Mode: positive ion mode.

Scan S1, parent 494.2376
107.048=100(C7H7O+) 108.051=16 123.044=13(C7H7O2+) 133.063=81(C9H9O+) 133.090=12 134.068=18 149.058=24 151.037=64(C8H7O3+) 152.040=19 165.091=16(C10H13O2+) 169.051=13(C11H7NO+•) 177.091=37(C11H13O2+) 181.049=23(C9H9O4+) 187.121=15 191.105=22(C12H15O2+) 207.103=13(C15H13N+•) 211.095=17(C11H15O4+) 211.142=12 220.114=12 233.080=17(C13H13O4+) 267.050=16(C12H11O7+) 279.137=16 281.133=22 283.152=38(C15H23O5+) 284.160=15(C15H24O5+•) 295.079=13(C14H15O7+ loss of C11H21NO2) 296.078=18 297.150=65(C22H19N+•) 298.151=13 303.028=15 313.089=34(C14H17O8+ loss of C11H19NO) 315.157=95(C19H23O4+ loss of C6H13NO5) 316.162=13 385.659=12 388.108=18 439.226=12
Assignment: Composition C25H36NO9+; not identified further. (p = 0.98). RT 3.3 min.

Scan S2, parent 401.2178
113.024=5(C5H5O3+) 115.035=3 123.006=12 124.012=3 125.025=4 141.018=56(C6H5O4+) 142.019=5 143.027=3 159.028=45(C6H7O5+) 160.027=3 163.074=4(C10H11O2+) 169.013=56(C7H5O5+) 170.015=14 171.022=3 178.995=3 187.024=100(C7H7O6+) 188.024=4 197.007=11(C8H5O6+) 197.079=8 215.018=77(C8H7O7+ loss of C12H26O) 216.022=7 225.074=12(C11H13O5+ loss of C9H20O3) 233.028=5(C8H9O8+ loss of C12H24) 243.086=19(C11H15O6+ loss of C9H18O2) 244.087=4 271.082=91 272.085=13 273.087=5 289.097=3 299.148=32(C15H23O6+ loss of C5H10O2) 300.156=4 327.146=9 381.292=3 399.267=3 399.304=3 401.216=9(C20H33O8+ precursor)
Assignment: C20H33O8+; most likely C20H32O8 as [M+H]+. No structure assigned. Likely class: Carboxylic acids and derivatives. (p = 0.95). RT 6.3 min.

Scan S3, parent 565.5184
83.082=5 95.082=9 97.099=9 107.085=7(C8H11+) 125.133=5 139.110=9 151.145=15 153.166=6 177.113=8 195.097=6 199.187=6 208.137=5 209.110=6 221.138=9 247.238=9 265.253=35(C18H33O+) 266.257=12 269.247=5(C17H33O2+) 282.842=5 283.262=35(C18H35O2+) 284.288=8 298.257=5 309.278=100(C20H37O2+) 309.331=6 310.281=27 311.291=11 324.027=6 409.365=7(C26H49O3+ loss of C10H20O) 412.358=7 529.384=6 529.496=10(C36H65O2+ loss of 2 H2O) 547.419=19 547.501=6 548.425=7 557.374=6 562.397=8
Assignment: Composition C36H69O4+; not identified further. Likely class: Fatty Acyls. (p = 0.99). RT 7.9 min.

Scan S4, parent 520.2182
99.042=2 105.035=7 106.032=2 106.049=7 149.059=100(C9H9O2+) 150.063=9 163.077=4 193.085=14(C11H13O3+) 293.102=31(C15H17O6+) 294.107=2 295.103=2 337.130=10(C20H19NO4+•) 337.279=3 338.130=6 339.134=2 360.274=15 361.282=2 503.193=4 518.309=2 520.213=6(C26H34NO10+ precursor)
Assignment: C26H34NO10+; most likely C26H30O10 as [M+NH4]+. No structure assigned. Likely class: Benzene and substituted derivatives. (p = 0.92). RT 5.6 min.
Candidates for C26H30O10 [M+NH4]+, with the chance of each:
0.23 O=C(CCC(=O)OCCOCCOC(=O)c1ccccc1)OCCOCCOC(=O)c1ccccc1 (in silico)
0.77 not listed

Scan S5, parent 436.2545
97.065=6(C6H9O+) 97.101=7(C7H13+) 99.041=5 99.106=4 105.032=7(C7H5O+) 109.076=4 111.081=8(C7H11O+) 125.096=11(C8H13O+) 143.110=6 157.088=14(C11H11N+•) 171.102=11(C9H15O3+) 175.095=5(C8H15O4+) 183.103=6 192.109=5 213.114=36(C14H15NO+•) 214.118=5 215.121=6 223.177=5 227.128=54(C15H17NO+•) 228.136=6(C15H18NO+) 229.130=6 231.123=34(C11H19O5+) 245.137=27(C12H21O5+ loss of C8H17NO4) 246.137=5 273.178=5 319.151=7(C18H23O5+ loss of C2H15NO4) 381.226=4 383.208=27 384.217=5 399.285=4 401.217=100(C20H33O8+ loss of H2O + NH3) 402.224=21(C20H34O8+•) 414.707=5 417.232=8 419.233=8 434.255=6
Assignment: Composition C20H38NO9+; not identified further. Likely class: Glycerolipids. (p = 0.99). RT 4.2 min.

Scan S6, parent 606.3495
109.100=13(C8H13+) 125.096=14(C8H13O+) 171.103=12(C12H13N+•) 181.118=13 184.070=17 189.113=12 213.112=47(C11H17O4+) 214.111=13 227.127=100(C12H19O4+) 228.130=14 241.143=19(C13H21O4+) 245.135=16 259.146=14(C20H19+) 325.170=11 359.217=14 365.134=16 365.194=23 383.203=51(C20H31O7+) 384.208=16 397.224=40 398.222=13 401.218=54(C20H33O8+) 402.221=12 411.236=12(C22H35O7+ loss of C7H17NO5) 415.233=41(C21H35O8+ loss of C8H17NO4) 416.238=17 429.257=14 553.304=45 554.316=18(C25H48NO12+ loss of C4H4) 571.309=80(C29H47O11+ loss of H2O + NH3) 572.315=17 589.322=37(C29H49O12+ loss of NH3) 603.340=15 603.350=11 606.342=12(C29H52NO12+ precursor) 606.352=16(C29H52NO12+ precursor)
Assignment: Composition C29H52NO12+; not identified further. Likely class: Glycerolipids. (p = 0.98). RT 5.2 min.

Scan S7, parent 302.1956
83.084=8(C6H11+) 100.965=7 107.053=10 111.079=12(C7H11O+ loss of C8H17NO4) 122.037=8 125.063=8 125.093=10 127.080=9 127.114=8 129.050=9 137.060=12(C8H9O2+ loss of C7H19NO3) 142.084=8 159.087=8 167.068=7 167.109=7 191.106=9(C12H15O2+ loss of C3H13NO3) 197.117=9(C11H17O3+ loss of C4H11NO2) 207.138=13(C13H19O2+ loss of C2H9NO3) 209.117=39(C12H17O3+ loss of C3H11NO2) 210.123=10 214.072=8 217.098=9 231.136=17(C15H19O2+ loss of H9NO3) 247.135=7 249.149=37 250.154=10 258.165=7 265.140=8 267.158=100(C15H23O4+ loss of H2O + NH3) 268.159=39 269.182=9 281.086=8 283.043=8 283.145=7 285.170=9 285.207=11
Assignment: Composition C15H28NO5+; not identified further. (p = 0.94). RT 3.2 min.

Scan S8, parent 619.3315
95.081=20 126.098=22 169.960=21 171.101=28(C9H15O3+) 175.110=34 189.112=25(C10H13N4+) 213.109=32 225.123=19(C11H17N2O3+) 227.127=100(C13H15N4+) 228.128=25 245.142=32(C7H19F2N4O3+) 251.127=25 307.183=22 320.679=20 337.103=36 355.212=19 367.215=22 385.221=20 397.224=22 401.214=20 413.217=55 414.216=22 415.231=39 416.233=29 427.230=22 431.228=33 432.232=19 555.312=72 573.326=26(C29H40F3N8O+ loss of CH2O2) 581.312=35 582.337=21 583.336=24 585.322=28 601.323=35(C30H40F3N8O2+ loss of H2O) 602.330=45(C30H41F3N8O2+•) 617.360=48
Assignment: Level 4: C30H41F3N8O3 | [M+H]+. RT 4.9 min.

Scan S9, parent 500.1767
85.038=2 140.046=2 143.095=2 152.066=3 155.071=4 173.019=3 181.050=100(C9H9O4+) 181.081=2 182.051=27 183.870=2 198.089=2 199.059=11(C9H11O5+) 200.059=3 205.097=2 206.077=3 209.125=2 209.150=5 211.156=2 217.105=2 226.125=2 235.049=2 237.160=2 259.095=2 283.079=2 285.132=5(C14H21O6+) 291.309=2 293.130=3 322.201=2 325.091=8(C15H17O8+ loss of C7H13NO4) 337.105=2 342.923=3 343.102=26(C15H19O9+ loss of C7H11NO3) 344.109=5 352.251=2 367.656=3 479.240=2
Assignment: C22H30NO12+; most likely C22H26O12 as [M+NH4]+. No structure assigned. Likely class: Tannins. (p = 0.95). RT 2.9 min.
Candidates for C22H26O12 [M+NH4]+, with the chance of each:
0.23 4-Hydroxy-2-methoxyphenol 1-O-(6-O-syringoyl)glucoside, COc1cc(O)ccc1OC1OC(COC(=O)c2cc(OC)c(O)c(OC)c2)C(O)C(O)C1O
0.12 COc1cc(OC2OC(COC(=O)c3cc(OC)c(O)c(OC)c3)C(O)C(O)C2O)ccc1O
0.65 not listed

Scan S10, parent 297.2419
81.066=8 85.062=6 91.052=6 93.070=6(C7H9+) 95.084=18 97.061=6 109.099=15 111.080=6(C7H11O+ loss of C11H22O2) 111.116=7(C8H15+ loss of C10H18O3) 113.094=24 121.101=16(C9H13+ loss of C9H20O3) 131.085=7(C10H11+ loss of C8H22O3) 135.116=9(C10H15+ loss of C8H18O3) 143.107=6 149.095=15(C10H13O+ loss of C8H20O2) 153.092=6 153.129=7 155.104=6 163.148=9(C12H19+ loss of C6H14O3) 164.103=6 165.127=6(C11H17O+ loss of C7H16O2) 192.972=6 196.132=6 201.125=7 223.047=7 223.164=6 237.151=6 237.224=7 261.182=8 261.221=11(C18H29O+ loss of 2 H2O) 279.231=100(C18H31O2+ loss of H2O) 279.280=6 280.234=21 280.280=6 285.143=7 297.242=17(C18H33O3+ precursor)
Assignment: Composition C18H33O3+; not identified further. (p = 1.00). RT 5.0 min.

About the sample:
Organism or sample type: Homo sapiens
Acquired on: maXis
Preparation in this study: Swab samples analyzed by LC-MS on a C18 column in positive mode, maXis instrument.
This injection: method: C18 column, positive mode, maXis; material: skin swab, head
Study: Surferbiome London
